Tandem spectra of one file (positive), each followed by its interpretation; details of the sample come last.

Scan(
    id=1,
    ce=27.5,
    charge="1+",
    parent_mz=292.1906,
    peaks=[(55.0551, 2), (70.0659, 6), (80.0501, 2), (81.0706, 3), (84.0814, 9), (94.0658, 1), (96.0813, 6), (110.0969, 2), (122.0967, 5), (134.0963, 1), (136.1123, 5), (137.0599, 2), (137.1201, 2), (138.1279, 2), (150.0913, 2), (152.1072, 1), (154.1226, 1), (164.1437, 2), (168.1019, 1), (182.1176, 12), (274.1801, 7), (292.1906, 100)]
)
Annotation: Peaks explained: 274.1801 C17H24NO2+, 182.1176 C10H16NO2+, 84.0814 C5H10N+. Likely formula C17H25NO3 ([M+H]+, ion C17H26NO3+).
Ranked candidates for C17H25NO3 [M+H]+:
CC1=CC(C2OC3CCCN4CCCC4C3C2C)OC1=O, p=0.12
not listed, p=0.88

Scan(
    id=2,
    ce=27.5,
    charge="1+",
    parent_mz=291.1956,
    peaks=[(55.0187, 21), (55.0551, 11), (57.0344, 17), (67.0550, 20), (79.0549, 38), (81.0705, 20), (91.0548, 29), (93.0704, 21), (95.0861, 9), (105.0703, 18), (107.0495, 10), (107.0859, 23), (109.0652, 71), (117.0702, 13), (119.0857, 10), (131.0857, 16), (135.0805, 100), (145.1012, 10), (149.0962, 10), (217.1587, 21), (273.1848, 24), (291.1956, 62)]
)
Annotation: Peaks explained: 135.0805 C9H11O+, 109.0652 C7H9O+, 91.0548 C7H7+, 79.0549 C6H7+. The ion is C18H27O3+.

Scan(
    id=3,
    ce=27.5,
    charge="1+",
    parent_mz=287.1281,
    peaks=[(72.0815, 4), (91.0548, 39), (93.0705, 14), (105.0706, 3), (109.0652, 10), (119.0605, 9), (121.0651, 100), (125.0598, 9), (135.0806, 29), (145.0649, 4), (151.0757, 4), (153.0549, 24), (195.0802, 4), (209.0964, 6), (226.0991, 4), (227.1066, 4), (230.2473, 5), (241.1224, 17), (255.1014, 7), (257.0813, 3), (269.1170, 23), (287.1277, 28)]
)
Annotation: The ion is C17H19O4+.

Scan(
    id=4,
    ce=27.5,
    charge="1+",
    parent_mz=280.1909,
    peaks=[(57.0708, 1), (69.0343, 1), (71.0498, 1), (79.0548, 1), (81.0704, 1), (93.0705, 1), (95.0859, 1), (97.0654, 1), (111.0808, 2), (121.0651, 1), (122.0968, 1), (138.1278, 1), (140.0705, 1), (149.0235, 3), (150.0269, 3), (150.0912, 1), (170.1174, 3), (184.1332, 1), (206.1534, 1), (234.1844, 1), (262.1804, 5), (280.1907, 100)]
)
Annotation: Main product ions: 262.1804 C16H24NO2+, 170.1174 C9H16NO2+, 149.0235 C8H5O3+. The ion is C16H26NO3+.
Ranked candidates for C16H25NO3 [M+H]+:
CC1CC2CC(=O)C3(O)CCCN4CCCC23C4(O)C1, p=0.06
CC1CC2CC(=O)C3CCCN4CCC(O)C2(O)C34C1, p=0.05
CC(C)C1C2OC(=O)C1C1CCC3C(O)N(C)C2C13C, p=0.05
CC1CC(O)C23CCCN4CCCC42C(=O)CC3C1O, p=0.04
CC1CC2(O)C(O)C(=O)C3CCCN4CCCC2C34C1, p=0.03
not listed, p=0.77

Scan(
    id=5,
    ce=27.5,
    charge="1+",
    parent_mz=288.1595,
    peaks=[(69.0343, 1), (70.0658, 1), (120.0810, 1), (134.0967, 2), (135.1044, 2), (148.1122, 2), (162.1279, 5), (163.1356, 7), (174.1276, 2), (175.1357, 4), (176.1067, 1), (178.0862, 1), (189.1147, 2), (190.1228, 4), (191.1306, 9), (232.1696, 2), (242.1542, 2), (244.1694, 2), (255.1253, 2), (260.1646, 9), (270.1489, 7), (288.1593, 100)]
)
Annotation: Fragment formulas: 270.1489 C17H20NO2+, 260.1646 C16H22NO2+. Likely formula C17H21NO3 ([M+H]+, ion C17H22NO3+).

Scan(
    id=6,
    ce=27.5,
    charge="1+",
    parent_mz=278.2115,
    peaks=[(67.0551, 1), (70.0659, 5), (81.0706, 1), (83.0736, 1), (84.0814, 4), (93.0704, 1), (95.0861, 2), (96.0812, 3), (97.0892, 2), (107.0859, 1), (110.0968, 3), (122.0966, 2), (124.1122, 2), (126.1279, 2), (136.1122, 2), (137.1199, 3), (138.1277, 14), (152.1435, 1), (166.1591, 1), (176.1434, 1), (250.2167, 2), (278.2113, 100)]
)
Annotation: Fragment formulas: 138.1277 C9H16N+, 122.0966 C8H12N+, 110.0968 C7H12N+, 96.0812 C6H10N+, 84.0814 C5H10N+, 70.0659 C4H8N+. The ion is C17H28NO2+.

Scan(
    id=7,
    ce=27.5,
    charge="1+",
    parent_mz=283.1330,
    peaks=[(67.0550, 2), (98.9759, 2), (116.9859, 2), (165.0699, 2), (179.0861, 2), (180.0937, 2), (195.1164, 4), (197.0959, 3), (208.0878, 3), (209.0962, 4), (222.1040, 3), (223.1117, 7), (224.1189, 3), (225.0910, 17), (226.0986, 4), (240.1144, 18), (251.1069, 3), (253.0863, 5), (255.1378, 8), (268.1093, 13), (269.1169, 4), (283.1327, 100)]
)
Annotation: Fragments: 255.1378 C17H19O2+, 253.0863 C16H13O3+, 225.0910 C15H13O2+, 223.1117 C16H15O+. The ion is C18H19O3+.

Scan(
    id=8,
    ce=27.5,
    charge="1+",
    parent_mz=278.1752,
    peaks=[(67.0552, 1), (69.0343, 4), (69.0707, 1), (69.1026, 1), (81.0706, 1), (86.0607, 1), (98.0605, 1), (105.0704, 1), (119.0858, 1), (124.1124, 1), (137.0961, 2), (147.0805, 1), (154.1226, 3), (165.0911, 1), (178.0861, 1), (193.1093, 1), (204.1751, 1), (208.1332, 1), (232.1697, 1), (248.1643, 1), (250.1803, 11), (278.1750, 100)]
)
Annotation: Fragment formulas: 250.1803 C15H24NO2+, 69.0343 C4H5O+. The ion is C16H24NO3+.

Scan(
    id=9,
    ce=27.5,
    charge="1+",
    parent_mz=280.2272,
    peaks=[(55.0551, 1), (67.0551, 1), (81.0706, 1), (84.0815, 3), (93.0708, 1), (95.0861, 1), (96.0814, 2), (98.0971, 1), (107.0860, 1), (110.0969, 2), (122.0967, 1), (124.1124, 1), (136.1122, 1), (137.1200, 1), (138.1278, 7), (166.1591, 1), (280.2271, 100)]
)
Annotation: Peaks explained: 138.1278 C9H16N+, 96.0814 C6H10N+, 84.0815 C5H10N+. The ion is C17H30NO2+.
Ranked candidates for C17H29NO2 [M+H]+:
stemaphylline, CC1CC(CC(C)C2CCCCN3CCCC23)OC1=O, p=0.11
not listed, p=0.89

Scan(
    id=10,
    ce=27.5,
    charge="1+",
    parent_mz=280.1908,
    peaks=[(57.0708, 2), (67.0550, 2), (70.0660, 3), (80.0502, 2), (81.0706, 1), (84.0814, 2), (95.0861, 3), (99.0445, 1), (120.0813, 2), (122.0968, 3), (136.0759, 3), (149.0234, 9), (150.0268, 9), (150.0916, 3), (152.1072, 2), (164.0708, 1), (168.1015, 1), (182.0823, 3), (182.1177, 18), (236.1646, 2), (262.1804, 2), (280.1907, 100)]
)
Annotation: Fragments: 182.1177 C10H16NO2+, 149.0234 C8H5O3+, 136.0759 C8H10NO+, 122.0968 C8H12N+, 95.0861 C7H11+, 70.0660 C4H8N+. The ion is C16H26NO3+.

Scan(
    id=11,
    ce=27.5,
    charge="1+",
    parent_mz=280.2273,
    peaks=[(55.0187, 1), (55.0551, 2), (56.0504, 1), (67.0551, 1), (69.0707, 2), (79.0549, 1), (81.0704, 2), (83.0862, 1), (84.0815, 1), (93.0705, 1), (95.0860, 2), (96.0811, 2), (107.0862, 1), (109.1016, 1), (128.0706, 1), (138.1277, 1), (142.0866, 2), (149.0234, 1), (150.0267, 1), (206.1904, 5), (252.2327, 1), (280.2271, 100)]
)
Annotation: The ion is C17H30NO2+.

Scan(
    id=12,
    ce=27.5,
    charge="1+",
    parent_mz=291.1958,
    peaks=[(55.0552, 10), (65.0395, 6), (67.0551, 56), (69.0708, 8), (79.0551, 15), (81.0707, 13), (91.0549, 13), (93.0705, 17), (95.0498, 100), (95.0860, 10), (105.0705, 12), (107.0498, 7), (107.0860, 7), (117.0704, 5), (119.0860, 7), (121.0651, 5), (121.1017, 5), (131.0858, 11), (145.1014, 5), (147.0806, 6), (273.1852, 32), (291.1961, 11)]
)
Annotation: Peaks explained: 273.1852 C18H25O2+, 95.0498 C6H7O+, 93.0705 C7H9+, 81.0707 C6H9+, 79.0551 C6H7+, 67.0551 C5H7+. The ion is C18H27O3+.

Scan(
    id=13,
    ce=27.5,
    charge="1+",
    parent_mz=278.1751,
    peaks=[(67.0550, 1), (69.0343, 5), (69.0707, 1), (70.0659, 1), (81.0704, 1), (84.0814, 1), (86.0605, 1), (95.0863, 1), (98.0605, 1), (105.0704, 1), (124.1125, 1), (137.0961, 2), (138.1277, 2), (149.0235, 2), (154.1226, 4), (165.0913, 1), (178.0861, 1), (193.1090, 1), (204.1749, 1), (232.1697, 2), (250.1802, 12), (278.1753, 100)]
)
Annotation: The ion is C16H24NO3+.

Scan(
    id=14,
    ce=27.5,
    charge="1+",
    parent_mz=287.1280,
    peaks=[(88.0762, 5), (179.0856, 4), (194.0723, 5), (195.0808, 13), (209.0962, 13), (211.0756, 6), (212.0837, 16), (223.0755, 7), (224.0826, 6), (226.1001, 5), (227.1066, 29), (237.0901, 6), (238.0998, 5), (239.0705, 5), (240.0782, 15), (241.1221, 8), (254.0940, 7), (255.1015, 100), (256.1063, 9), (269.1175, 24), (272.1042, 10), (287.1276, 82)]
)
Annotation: Likely formula C17H18O4 ([M+H]+, ion C17H19O4+).

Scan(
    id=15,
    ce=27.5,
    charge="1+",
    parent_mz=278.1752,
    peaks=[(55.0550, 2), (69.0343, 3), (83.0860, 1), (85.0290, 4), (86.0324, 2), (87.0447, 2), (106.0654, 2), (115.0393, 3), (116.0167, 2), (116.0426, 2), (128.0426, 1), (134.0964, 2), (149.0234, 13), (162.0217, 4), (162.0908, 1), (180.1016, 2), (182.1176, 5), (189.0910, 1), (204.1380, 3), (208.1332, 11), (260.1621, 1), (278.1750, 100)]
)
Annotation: Assigned ions: 208.1332 C12H18NO2+, 182.1176 C10H16NO2+, 149.0234 C8H5O3+. Likely formula C16H23NO3 ([M+H]+, ion C16H24NO3+).
Ranked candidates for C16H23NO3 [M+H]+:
CCCCC12C3CC4C5C(C)C(=O)OC5(O3)C1CCN42, p=0.15
Lycojapodine A, CC1CC2CC(=O)OC3(C1)N1CCCC(=O)C23CCC1, p=0.04
CC1CC2CC34C(=O)CCCN3CCCC2(O)C(=O)C14, p=0.03
not listed, p=0.78

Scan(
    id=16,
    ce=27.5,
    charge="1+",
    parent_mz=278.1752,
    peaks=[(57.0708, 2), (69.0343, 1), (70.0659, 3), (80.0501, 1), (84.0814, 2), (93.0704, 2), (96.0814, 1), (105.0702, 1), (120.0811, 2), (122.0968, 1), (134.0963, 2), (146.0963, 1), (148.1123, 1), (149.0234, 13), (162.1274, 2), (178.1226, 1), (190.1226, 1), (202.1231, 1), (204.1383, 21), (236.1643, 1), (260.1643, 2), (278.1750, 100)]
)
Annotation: Fragments: 204.1383 C13H18NO+, 149.0234 C8H5O3+. Likely formula C16H23NO3 ([M+H]+, ion C16H24NO3+).

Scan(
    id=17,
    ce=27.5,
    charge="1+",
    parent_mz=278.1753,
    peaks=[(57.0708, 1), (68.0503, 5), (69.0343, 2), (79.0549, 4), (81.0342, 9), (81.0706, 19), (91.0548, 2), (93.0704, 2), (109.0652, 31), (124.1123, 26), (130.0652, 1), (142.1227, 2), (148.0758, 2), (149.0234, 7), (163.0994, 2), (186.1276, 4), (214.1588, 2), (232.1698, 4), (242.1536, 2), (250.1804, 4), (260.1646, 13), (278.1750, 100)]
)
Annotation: Peaks explained: 260.1646 C16H22NO2+, 124.1123 C8H14N+, 109.0652 C7H9O+, 81.0706 C6H9+. The ion is C16H24NO3+.
Ranked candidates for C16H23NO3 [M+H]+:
CCCCC12C3CC4C5C(C)C(=O)OC5(O3)C1CCN42, p=0.24
CCCCC12C3CC4C5C(C)COC5(O3)C1CC(=O)N42, p=0.14
C=CCN1C(=O)C2C3CC4C(OC1(CCCC)C42)C3O, p=0.08
C=CCN1C(=O)C2C3CC4C(OC1(CC(C)C)C42)C3O, p=0.03
not listed, p=0.51

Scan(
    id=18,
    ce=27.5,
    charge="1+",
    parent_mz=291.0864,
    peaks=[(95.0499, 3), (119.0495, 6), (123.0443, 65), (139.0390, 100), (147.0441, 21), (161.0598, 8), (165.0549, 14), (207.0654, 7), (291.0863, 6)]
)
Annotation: Assigned ions: 147.0441 C9H7O2+, 139.0390 C7H7O3+, 123.0443 C7H7O2+. Neutral formula C15H14O6 ([M+H]+); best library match epicatechin, SMILES c1(O)cc(C2Oc3cc(O)cc(O)c3CC2O)ccc1O. Ambiguous: 3`,4,4`,5,7-Pentahydroxyflavan (Oc1cc(O)c2c(c1)OC(c1ccc(O)c(O)c1)CC2O) fits too.

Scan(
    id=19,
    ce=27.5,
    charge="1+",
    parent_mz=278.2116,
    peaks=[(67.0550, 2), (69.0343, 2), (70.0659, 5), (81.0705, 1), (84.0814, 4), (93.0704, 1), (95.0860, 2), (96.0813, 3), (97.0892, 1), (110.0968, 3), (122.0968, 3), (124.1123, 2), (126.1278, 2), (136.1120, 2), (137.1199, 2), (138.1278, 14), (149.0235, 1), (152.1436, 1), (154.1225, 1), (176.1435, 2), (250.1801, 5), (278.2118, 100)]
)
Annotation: Main product ions: 250.1801 C15H24NO2+, 138.1278 C9H16N+, 84.0814 C5H10N+, 70.0659 C4H8N+. The ion is C17H28NO2+.
Ranked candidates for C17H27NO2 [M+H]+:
CC1=CC(CC(C)C2CCCCN3CCCC23)OC1=O, p=0.10
not listed, p=0.90

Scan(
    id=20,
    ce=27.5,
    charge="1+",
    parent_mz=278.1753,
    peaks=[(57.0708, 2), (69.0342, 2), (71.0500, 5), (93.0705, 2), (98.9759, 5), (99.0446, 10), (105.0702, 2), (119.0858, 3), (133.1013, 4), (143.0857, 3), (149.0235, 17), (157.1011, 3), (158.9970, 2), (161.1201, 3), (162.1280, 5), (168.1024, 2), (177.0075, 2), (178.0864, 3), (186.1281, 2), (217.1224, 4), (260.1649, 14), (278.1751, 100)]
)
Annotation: Main product ions: 260.1649 C16H22NO2+, 149.0235 C8H5O3+. Likely formula C16H23NO3 ([M+H]+, ion C16H24NO3+).
Ranked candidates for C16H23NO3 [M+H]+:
CC1CC2(O)N3CCC=C4C(O)CC(C1=O)C42CCC3, p=0.07
O=C1OC23CC1CC1CC(O)C4CCCN2CCCC143, p=0.03
Neohuperzinine, CC1CC2C(=O)C(O)C3=CCCN4CCCC32C4(O)C1, p=0.03
not listed, p=0.87

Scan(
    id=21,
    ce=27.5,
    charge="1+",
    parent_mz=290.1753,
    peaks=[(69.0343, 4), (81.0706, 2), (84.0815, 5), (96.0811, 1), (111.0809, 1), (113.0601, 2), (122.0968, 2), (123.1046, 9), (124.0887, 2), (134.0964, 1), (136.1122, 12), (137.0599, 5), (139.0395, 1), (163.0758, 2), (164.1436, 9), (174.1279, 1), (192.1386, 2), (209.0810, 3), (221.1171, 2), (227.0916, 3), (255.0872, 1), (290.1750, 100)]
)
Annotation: Peaks explained: 164.1436 C11H18N+, 137.0599 C8H9O2+, 136.1122 C9H14N+, 84.0815 C5H10N+. The ion is C17H24NO3+.

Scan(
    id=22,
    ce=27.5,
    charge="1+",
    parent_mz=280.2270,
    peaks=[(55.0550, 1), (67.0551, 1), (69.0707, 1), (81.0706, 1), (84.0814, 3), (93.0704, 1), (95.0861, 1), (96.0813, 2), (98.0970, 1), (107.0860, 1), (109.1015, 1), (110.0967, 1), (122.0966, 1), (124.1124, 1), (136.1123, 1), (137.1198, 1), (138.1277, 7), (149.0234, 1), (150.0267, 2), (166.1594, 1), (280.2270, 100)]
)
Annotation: Assigned ions: 138.1277 C9H16N+, 124.1124 C8H14N+, 96.0813 C6H10N+, 95.0861 C7H11+, 84.0814 C5H10N+, 81.0706 C6H9+. The ion is C17H30NO2+.
Ranked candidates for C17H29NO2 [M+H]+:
stemaphylline, CC1CC(CC(C)C2CCCCN3CCCC23)OC1=O, p=0.11
not listed, p=0.89

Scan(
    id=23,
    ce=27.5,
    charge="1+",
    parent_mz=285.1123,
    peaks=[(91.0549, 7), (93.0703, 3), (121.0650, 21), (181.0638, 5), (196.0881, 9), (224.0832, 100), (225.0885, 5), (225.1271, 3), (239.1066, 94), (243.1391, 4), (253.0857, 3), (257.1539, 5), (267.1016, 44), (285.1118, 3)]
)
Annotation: Fragments: 267.1016 C17H15O3+, 239.1066 C16H15O2+, 121.0650 C8H9O+, 91.0549 C7H7+. Likely formula C17H16O4 ([M+H]+, ion C17H17O4+).
Ranked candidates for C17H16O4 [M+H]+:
2,3-bis(4-methoxyphenyl)prop-2-enoic acid, COc1ccc(C=C(C(=O)O)c2ccc(OC)cc2)cc1, p=0.06
3-(2,5-dimethoxyphenyl)-2-phenylprop-2-enoic acid, COc1ccc(OC)c(C=C(C(=O)O)c2ccccc2)c1, p=0.06
not listed, p=0.88

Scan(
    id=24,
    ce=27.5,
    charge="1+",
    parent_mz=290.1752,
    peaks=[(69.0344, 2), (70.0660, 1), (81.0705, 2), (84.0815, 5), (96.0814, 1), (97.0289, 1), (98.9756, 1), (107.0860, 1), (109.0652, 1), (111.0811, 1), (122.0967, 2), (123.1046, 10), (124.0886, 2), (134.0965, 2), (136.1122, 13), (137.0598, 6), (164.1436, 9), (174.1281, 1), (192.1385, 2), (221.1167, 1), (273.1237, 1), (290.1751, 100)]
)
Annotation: The ion is C17H24NO3+.

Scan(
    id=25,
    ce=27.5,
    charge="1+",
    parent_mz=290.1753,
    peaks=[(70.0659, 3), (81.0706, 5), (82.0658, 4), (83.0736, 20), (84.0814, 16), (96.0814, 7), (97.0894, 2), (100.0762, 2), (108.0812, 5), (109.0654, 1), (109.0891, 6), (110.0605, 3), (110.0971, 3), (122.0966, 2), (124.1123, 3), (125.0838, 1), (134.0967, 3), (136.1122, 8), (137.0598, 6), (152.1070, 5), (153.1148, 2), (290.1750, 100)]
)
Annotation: Fragment formulas: 136.1122 C9H14N+, 96.0814 C6H10N+, 84.0814 C5H10N+. The ion is C17H24NO3+.

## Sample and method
Study organism: Stemona japonica
MS platform: Q Exactive
Title: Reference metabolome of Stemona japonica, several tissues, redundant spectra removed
